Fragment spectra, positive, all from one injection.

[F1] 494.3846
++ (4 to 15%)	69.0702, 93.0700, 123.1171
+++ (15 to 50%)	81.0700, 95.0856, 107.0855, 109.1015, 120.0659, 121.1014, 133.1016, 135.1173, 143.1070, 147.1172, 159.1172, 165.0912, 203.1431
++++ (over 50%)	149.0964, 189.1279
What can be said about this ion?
The ion is C29H52NO5+. Confidence 0.92. Observed at 4.4 min.
Peaks:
69.0702: C5H9+
81.0700: C6H9+
93.0700: C7H9+
95.0856: C7H11+
107.0855: C8H11+
109.1015: C8H13+
121.1014: C9H13+
123.1171: C9H15+
133.1016: C10H13+
135.1173: C10H15+
143.1070: C8H15O2+
147.1172: C11H15+
149.0964: C10H13O+
159.1172: C12H15+
165.0912: C10H13O2+
189.1279: C13H17O+
203.1431: C14H19O+

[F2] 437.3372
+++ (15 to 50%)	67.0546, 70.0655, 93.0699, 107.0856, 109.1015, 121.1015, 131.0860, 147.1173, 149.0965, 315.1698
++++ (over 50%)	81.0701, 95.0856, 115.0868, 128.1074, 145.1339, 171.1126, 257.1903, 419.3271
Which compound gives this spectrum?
Likely formula C25H44N2O4 ([M+H]+, ion C25H45N2O4+). Confidence 0.78. Observed at 4.4 min.
Peaks:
67.0546: C5H7+
70.0655: C4H8N+
81.0701: C6H9+
93.0699: C7H9+
95.0856: C7H11+
107.0856: C8H11+
109.1015: C8H13+
115.0868: C5H11N2O+
121.1015: C9H13+
128.1074: C7H14NO+
131.0860: C10H11+
145.1339: C7H17N2O+
147.1173: C11H15+
149.0965: C10H13O+
171.1126: C8H15N2O2+
419.3271: C25H43N2O3+ (loss of H2O)

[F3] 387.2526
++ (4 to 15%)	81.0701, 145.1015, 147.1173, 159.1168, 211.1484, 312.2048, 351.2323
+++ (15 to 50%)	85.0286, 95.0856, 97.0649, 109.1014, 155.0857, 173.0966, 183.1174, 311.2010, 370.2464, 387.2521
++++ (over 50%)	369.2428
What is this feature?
The ion is C24H35O4+. Confidence 1.00. Observed at 4.4 min.
Ranked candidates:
12alpha-hydroxy-3-oxochola-4,6-dien-24-oate, CC(CCC(=O)O)C1CCC2C3C=CC4=CC(=O)CCC4(C)C3CC(O)C12C as [M+H]+, p=0.30
7alpha,12alpha-dihydroxy-3-oxochol-4-en-24-oate, CC(CCC(=O)O)C1CCC2C3C(O)CC4=CC(=O)CCC4(C)C3CC(O)C12C as [M+H-H2O]+, p=0.05
not listed, p=0.65
Peaks:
81.0701: C6H9+
85.0286: C4H5O2+
95.0856: C7H11+
97.0649: C6H9O+
109.1014: C8H13+
145.1015: C11H13+
147.1173: C11H15+
155.0857: C12H11+
159.1168: C12H15+
173.0966: C12H13O+
183.1174: C14H15+
211.1484: C16H19+
311.2010: C21H27O2+ (loss of C3H8O2)
351.2323: C24H31O2+ (loss of 2 H2O)
369.2428: C24H33O3+ (loss of H2O)
387.2521: precursor

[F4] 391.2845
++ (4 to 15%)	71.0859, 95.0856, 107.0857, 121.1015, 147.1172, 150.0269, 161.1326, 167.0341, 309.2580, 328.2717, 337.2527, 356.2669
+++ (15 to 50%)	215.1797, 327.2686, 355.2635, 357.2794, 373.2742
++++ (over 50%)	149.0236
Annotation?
Likely formula C24H38O4 ([M+H]+, ion C24H39O4+). Confidence 0.72. Observed at 4.4 min.
Ranked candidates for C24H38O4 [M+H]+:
CC12CCCCC1CCC1C2CCC2(C)C(CCC(C(=O)O)C(=O)O)CCC12, p=0.09
12alpha-hydroxy-3-oxo-5beta-cholan-24-oate, CC(CCC(=O)O)C1CCC2C3CCC4CC(=O)CCC4(C)C3CC(O)C12C, p=0.09
3beta-Hydroxy-11-oxo-5beta-cholan-24-oic Acid, CC(CCC(=O)O)C1CCC2C3CCC4CC(O)CCC4(C)C3C(=O)CC12C, p=0.06
CC(CCC(=O)O)C1CCC2C3CCC4CCCCC4(C)C3C(=O)C(O)C12C, p=0.04
CC(CC(O)C(=O)O)C1CCC2C3CCC4CCCCC4(C)C3CC(=O)C12C, p=0.03
not listed, p=0.69
Peaks:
71.0859: C5H11+
95.0856: C7H11+
107.0857: C8H11+
121.1015: C9H13+
147.1172: C11H15+
149.0236: C8H5O3+
161.1326: C12H17+
167.0341: C8H7O4+
215.1797: C16H23+
309.2580: C23H33+ (loss of CH6O4)
327.2686: C23H35O+ (loss of CH2O2 + H2O)
337.2527: C24H33O+ (loss of 3 H2O)
355.2635: C24H35O2+ (loss of 2 H2O)
373.2742: C24H37O3+ (loss of H2O)

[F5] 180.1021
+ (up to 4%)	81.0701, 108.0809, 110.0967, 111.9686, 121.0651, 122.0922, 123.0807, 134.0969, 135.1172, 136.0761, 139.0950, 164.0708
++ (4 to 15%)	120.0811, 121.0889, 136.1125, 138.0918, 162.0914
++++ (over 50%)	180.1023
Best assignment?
The ion is C10H14NO2+. Confidence 0.99. Observed at 4.4 min.
Peaks:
81.0701: C6H9+ (loss of C4H5NO2)
108.0809: C7H10N+ (loss of C3H4O2)
110.0967: C7H12N+ (loss of C3H2O2)
120.0811: C8H10N+ (loss of C2H4O2)
121.0651: C8H9O+ (loss of C2H5NO)
121.0889: C8H11N+•
123.0807: C8H11O+ (loss of C2H3NO)
134.0969: C9H12N+ (loss of CH2O2)
136.0761: C8H10NO+ (loss of C2H4O)
136.1125: C9H14N+ (loss of CO2)
138.0918: C8H12NO+ (loss of C2H2O)
162.0914: C10H12NO+ (loss of H2O)
164.0708: C9H10NO2+ (loss of CH4)
180.1023: precursor

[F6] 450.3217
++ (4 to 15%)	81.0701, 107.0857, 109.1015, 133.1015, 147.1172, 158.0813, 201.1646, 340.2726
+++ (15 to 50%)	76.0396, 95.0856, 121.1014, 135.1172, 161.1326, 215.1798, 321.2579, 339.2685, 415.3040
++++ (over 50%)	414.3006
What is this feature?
[M+H]+, C26H43NO5, CC(CCC(=O)NCC(=O)O)C1CCC2C3C(O)CC4CC(O)CCC4(C)C3CCC12C, Glycoursodeoxycholic acid [level 2] Could also be glycodeoxycholic acid (CC(CCC(=O)NCC(=O)O)C1CCC2C3CCC4CC(O)CCC4(C)C3CC(O)C12C). Observed at 4.4 min.
Peaks:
76.0396: C2H6NO2+
81.0701: C6H9+
95.0856: C7H11+
107.0857: C8H11+
109.1015: C8H13+
121.1014: C9H13+
133.1015: C10H13+
135.1172: C10H15+
147.1172: C11H15+
158.0813: C7H12NO3+
161.1326: C12H17+
201.1646: C15H21+
215.1798: C16H23+
321.2579: C24H33+
339.2685: C24H35O+
414.3006: C26H40NO3+ (loss of 2 H2O)

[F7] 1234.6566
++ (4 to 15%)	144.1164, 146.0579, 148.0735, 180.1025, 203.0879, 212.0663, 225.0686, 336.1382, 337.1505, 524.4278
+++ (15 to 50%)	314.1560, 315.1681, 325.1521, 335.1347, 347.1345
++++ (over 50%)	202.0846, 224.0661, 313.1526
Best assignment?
Unassigned. Observed at 4.4 min.

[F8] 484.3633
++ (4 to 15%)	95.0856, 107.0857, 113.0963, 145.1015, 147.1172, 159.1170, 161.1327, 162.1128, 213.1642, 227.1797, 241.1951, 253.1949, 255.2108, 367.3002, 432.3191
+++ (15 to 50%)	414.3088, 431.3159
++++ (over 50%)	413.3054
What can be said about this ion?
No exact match. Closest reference: trihydroxycholestanoic acid, CC(CCCC(C)C1CCC2C3C(O)CC4CC(O)CCC4(C)C3CC(O)C12C)C(=O)O ([M+NH4]+ 468.3684), shifted by +15.9949 (+O). That gives C27H46O6 ([M+NH4]+). Likely change: an extra oxygen (hydroxylated or oxidized form). The link is tentative. Observed at 4.5 min.
Peaks:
95.0856: C7H11+
107.0857: C8H11+
113.0963: C7H13O+
145.1015: C11H13+
147.1172: C11H15+
159.1170: C12H15+
161.1327: C12H17+
213.1642: C16H21+
227.1797: C17H23+
241.1951: C18H25+
253.1949: C19H25+
255.2108: C19H27+
413.3054: C27H41O3+ (loss of H9NO3)
431.3159: C27H43O4+ (loss of 2 H2O + NH3)

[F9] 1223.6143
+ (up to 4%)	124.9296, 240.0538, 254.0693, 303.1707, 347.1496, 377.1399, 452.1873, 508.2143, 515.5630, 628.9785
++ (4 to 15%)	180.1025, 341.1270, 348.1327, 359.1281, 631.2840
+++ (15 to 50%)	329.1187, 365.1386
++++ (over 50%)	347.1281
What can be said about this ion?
No confident match or formula. Observed at 4.5 min.

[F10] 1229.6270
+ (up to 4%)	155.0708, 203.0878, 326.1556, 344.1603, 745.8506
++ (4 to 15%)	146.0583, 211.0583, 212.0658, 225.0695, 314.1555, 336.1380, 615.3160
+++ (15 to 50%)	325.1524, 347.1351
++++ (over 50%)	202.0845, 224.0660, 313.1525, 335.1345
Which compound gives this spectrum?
No confident match or formula. Observed at 4.5 min.

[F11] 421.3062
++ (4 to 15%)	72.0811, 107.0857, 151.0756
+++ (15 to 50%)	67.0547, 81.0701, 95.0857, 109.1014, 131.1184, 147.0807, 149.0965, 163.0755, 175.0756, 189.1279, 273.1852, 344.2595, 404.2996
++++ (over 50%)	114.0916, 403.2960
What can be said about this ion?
Likely formula C24H40N2O4 ([M+H]+, ion C24H41N2O4+). Confidence 0.82. Observed at 4.5 min.
Peaks:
67.0547: C5H7+
72.0811: C4H10N+
81.0701: C6H9+
95.0857: C7H11+
107.0857: C8H11+
109.1014: C8H13+
114.0916: C6H12NO+
131.1184: C6H15N2O+
147.0807: C10H11O+
149.0965: C10H13O+
151.0756: C9H11O2+
163.0755: C10H11O2+
175.0756: C11H11O2+
189.1279: C13H17O+
273.1852: C18H25O2+
344.2595: C22H34NO2+ (loss of C2H7NO2)
403.2960: C24H39N2O3+ (loss of H2O)

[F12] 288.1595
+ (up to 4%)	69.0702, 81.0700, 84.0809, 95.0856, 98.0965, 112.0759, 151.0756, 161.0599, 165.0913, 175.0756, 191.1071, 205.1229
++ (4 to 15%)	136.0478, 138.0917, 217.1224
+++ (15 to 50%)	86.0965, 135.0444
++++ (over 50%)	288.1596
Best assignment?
[M+H]+ of C17H21NO3. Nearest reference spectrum Piperanine, O=C(C=CCCc1ccc2c(c1)OCO2)N1CCCCC1; the fit is partial, so an isomer is as likely. Observed at 4.5 min.
Peaks:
69.0702: C5H9+
84.0809: C5H10N+
86.0965: C5H12N+
98.0965: C6H12N+
112.0759: C6H10NO+
135.0444: C8H7O2+
138.0917: C8H12NO+
161.0599: C10H9O2+
175.0756: C11H11O2+
288.1596: precursor

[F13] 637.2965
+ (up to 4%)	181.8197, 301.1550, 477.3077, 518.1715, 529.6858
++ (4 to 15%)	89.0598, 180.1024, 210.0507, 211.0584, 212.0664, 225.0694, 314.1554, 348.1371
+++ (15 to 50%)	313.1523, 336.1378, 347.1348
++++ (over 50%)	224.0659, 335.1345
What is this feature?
No annotation. Observed at 4.5 min.

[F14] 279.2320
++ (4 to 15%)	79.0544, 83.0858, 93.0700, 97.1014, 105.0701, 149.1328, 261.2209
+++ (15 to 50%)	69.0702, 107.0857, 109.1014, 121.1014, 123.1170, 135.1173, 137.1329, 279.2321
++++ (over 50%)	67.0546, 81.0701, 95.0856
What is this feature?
The ion is C18H31O2+. Confidence 1.00. Observed at 4.6 min.
Peaks:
67.0546: C5H7+
69.0702: C5H9+
79.0544: C6H7+
81.0701: C6H9+
83.0858: C6H11+
93.0700: C7H9+
95.0856: C7H11+
97.1014: C7H13+
105.0701: C8H9+
107.0857: C8H11+
109.1014: C8H13+
121.1014: C9H13+
123.1170: C9H15+
135.1173: C10H15+
137.1329: C10H17+
149.1328: C11H17+
261.2209: C18H29O+ (loss of H2O)
279.2321: precursor

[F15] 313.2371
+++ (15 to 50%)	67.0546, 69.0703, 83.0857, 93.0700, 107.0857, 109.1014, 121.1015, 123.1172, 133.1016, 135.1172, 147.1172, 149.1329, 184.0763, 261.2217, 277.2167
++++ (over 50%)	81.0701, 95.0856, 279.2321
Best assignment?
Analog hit: FA 18:2;O | [M+H-H2O]+ | delta +34.0055 | +H2O2. Ion formula C18H33O4+. Probably two hydroxyls across a double bond; the site is not known. The formula is firmer than the structure. Observed at 4.6 min.
Peaks:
67.0546: C5H7+
69.0703: C5H9+
81.0701: C6H9+
83.0857: C6H11+
93.0700: C7H9+
95.0856: C7H11+
107.0857: C8H11+
109.1014: C8H13+
121.1015: C9H13+
123.1172: C9H15+
133.1016: C10H13+
135.1172: C10H15+
147.1172: C11H15+
149.1329: C11H17+
277.2167: C18H29O2+ (loss of 2 H2O)

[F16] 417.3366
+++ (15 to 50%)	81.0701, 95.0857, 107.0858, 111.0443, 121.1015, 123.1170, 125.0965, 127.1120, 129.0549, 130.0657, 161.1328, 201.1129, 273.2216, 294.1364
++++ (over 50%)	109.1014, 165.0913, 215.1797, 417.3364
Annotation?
The ion is C27H45O3+. Confidence 1.00. Observed at 4.6 min.
Peaks:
81.0701: C6H9+
95.0857: C7H11+
107.0858: C8H11+
109.1014: C8H13+
111.0443: C6H7O2+
121.1015: C9H13+
123.1170: C9H15+
125.0965: C8H13O+
127.1120: C8H15O+
129.0549: C6H9O3+
161.1328: C12H17+
165.0913: C10H13O2+
215.1797: C16H23+
273.2216: C19H29O+
417.3364: precursor

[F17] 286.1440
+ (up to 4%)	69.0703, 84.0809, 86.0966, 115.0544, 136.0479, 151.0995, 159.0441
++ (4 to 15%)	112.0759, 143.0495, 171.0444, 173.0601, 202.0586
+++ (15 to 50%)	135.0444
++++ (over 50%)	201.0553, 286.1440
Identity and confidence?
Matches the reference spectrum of Piperine. Formula C17H19NO3, ion [M+H]+, structure O=C(C=CC=Cc1ccc2c(c1)OCO2)N1CCCCC1. Regioisomers cannot be ruled out by MS2. Observed at 4.6 min.
Peaks:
69.0703: C5H9+
84.0809: C5H10N+ tetrahydropyridinium (piperidine type)
86.0966: C5H12N+ (piece *N1CCCCC1)
112.0759: C6H10NO+ (piece *C(=O)N1CCCCC1)
115.0544: C9H7+
135.0444: C8H7O2+
143.0495: C10H7O+
159.0441: C10H7O2+
171.0444: C11H7O2+
173.0601: C11H9O2+ (piece *C=CC=Cc1ccc2c(c1)OCO2)
201.0553: C12H9O3+ (piece *C(=O)C=CC=Cc1ccc2c(c1)OCO2)
286.1440: precursor

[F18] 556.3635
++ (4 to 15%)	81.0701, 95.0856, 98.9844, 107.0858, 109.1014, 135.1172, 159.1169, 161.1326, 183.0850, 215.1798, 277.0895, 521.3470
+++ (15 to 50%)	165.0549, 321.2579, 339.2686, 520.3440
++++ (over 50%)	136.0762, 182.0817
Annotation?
Level 2: Tyr-DCA | C33H49NO6 | [M+H]+ | CC(CCC(=O)NC(Cc1ccc(O)cc1)C(=O)O)C1CCC2C3CCC4CC(O)CCC4(C)C3CC(O)C12C Could also be Tyr-CDCA (CC(CCC(=O)NC(Cc1ccc(O)cc1)C(=O)O)C1CCC2C3C(O)CC4CC(O)CCC4(C)C3CCC12C). Observed at 4.6 min.
Peaks:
81.0701: C6H9+
95.0856: C7H11+
107.0858: C8H11+
109.1014: C8H13+
135.1172: C10H15+
136.0762: C8H10NO+
159.1169: C12H15+
161.1326: C12H17+
165.0549: C9H9O3+
182.0817: C9H12NO3+
215.1798: C16H23+
321.2579: C24H33+
339.2686: C24H35O+
520.3440: C33H46NO4+ (loss of 2 H2O)

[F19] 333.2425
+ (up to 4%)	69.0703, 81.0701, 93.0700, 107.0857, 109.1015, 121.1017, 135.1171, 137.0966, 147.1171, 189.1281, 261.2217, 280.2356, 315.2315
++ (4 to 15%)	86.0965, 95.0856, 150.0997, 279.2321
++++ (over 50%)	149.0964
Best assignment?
The ion is C21H33O3+. Confidence 0.99. Observed at 4.6 min.
Peaks:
95.0856: C7H11+
149.0964: C10H13O+
279.2321: C18H31O2+ (loss of C3H2O)

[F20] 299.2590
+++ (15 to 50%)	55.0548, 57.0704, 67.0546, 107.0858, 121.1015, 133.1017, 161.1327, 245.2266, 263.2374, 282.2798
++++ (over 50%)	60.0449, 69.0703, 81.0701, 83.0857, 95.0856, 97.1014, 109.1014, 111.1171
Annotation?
The ion is C18H35O3+. Confidence 1.00. Observed at 4.6 min.
Peaks:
55.0548: C4H7+
57.0704: C4H9+
67.0546: C5H7+
69.0703: C5H9+
81.0701: C6H9+
83.0857: C6H11+
95.0856: C7H11+
97.1014: C7H13+
107.0858: C8H11+
109.1014: C8H13+
111.1171: C8H15+
121.1015: C9H13+
133.1017: C10H13+
161.1327: C12H17+
245.2266: C18H29+ (loss of 3 H2O)
263.2374: C18H31O+ (loss of 2 H2O)

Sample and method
Organism or sample type: Homo sapiens
MS platform: Q Exactive
Preparation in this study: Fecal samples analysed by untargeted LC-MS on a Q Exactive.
This injection: clinical group: inflammatory bowel disease; material: feces
Dataset: IBD Stool Samples Metabolomics
